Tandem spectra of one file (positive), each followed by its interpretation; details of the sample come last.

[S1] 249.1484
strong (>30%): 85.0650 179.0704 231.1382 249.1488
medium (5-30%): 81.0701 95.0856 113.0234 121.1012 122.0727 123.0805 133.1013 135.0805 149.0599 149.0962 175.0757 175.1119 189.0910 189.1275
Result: The ion is C15H21O3+. Eluted at 9.8 min.
Peak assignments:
249.1488: C15H21O3+ precursor
231.1382: C15H19O2+
189.1275: C13H17O+
189.0910: C12H13O2+
179.0704: C10H11O3+
175.1119: C12H15O+
175.0757: C11H11O2+
149.0962: C10H13O+
149.0599: C9H9O2+
135.0805: C9H11O+
133.1013: C10H13+
123.0805: C8H11O+
121.1012: C9H13+
113.0234: C5H5O3+
95.0856: C7H11+
85.0650: C5H9O+
81.0701: C6H9+

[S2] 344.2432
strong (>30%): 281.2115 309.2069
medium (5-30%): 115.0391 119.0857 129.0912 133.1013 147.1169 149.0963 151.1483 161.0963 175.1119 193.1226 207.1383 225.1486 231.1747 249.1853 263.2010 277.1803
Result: C18H34NO5+; most likely C18H30O5 as [M+NH4]+. No structure assigned. Eluted at 9.8 min.
Peak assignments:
309.2069: C18H29O4+
281.2115: C17H29O3+
277.1803: C17H25O3+
263.2010: C17H27O2+
249.1853: C16H25O2+
231.1747: C16H23O+
225.1486: C13H21O3+
175.1119: C12H15O+
161.0963: C11H13O+
151.1483: C11H19+
149.0963: C10H13O+
147.1169: C11H15+
133.1013: C10H13+
129.0912: C7H13O2+
119.0857: C9H11+
115.0391: C5H7O3+

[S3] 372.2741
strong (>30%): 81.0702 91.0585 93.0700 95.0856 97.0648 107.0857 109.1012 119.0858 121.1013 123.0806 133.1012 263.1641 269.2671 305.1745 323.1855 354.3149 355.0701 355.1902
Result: C20H38NO5+; most likely C20H34O5 as [M+NH4]+. No structure assigned. Eluted at 9.9 min.
Peak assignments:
133.1012: C10H13+
123.0806: C8H11O+
121.1013: C9H13+
119.0858: C9H11+
109.1012: C8H13+
107.0857: C8H11+
97.0648: C6H9O+
95.0856: C7H11+
93.0700: C7H9+
81.0702: C6H9+

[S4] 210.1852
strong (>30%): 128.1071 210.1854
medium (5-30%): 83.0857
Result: C13H24NO+; most likely C13H23NO as [M+H]+. No structure assigned. Eluted at 9.9 min.
Possible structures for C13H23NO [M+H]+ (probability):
N,N-dicyclohexylformamide, O=CN(C1CCCCC1)C1CCCCC1 (40%)
N-cyclohexylcyclohexanecarboxamide, O=C(NC1CCCCC1)C1CCCCC1 (7%)
something else (53%)
Peak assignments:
210.1854: C13H24NO+ precursor
128.1071: C7H14NO+
83.0857: C6H11+

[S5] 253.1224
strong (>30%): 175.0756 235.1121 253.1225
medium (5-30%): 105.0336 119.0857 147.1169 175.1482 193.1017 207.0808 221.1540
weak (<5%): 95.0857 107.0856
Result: C17H17O2+; most likely C17H16O2 as [M+H]+. No structure assigned. Eluted at 9.9 min.
Peak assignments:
253.1225: C17H17O2+ precursor
235.1121: C17H15O+
207.0808: C15H11O+
193.1017: C15H13+
175.0756: C11H11O2+
119.0857: C9H11+
107.0856: C8H11+
105.0336: C7H5O+
95.0857: C7H11+

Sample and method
Source given for the study: environmental samples
Mass spectrometer: Q Exactive
Study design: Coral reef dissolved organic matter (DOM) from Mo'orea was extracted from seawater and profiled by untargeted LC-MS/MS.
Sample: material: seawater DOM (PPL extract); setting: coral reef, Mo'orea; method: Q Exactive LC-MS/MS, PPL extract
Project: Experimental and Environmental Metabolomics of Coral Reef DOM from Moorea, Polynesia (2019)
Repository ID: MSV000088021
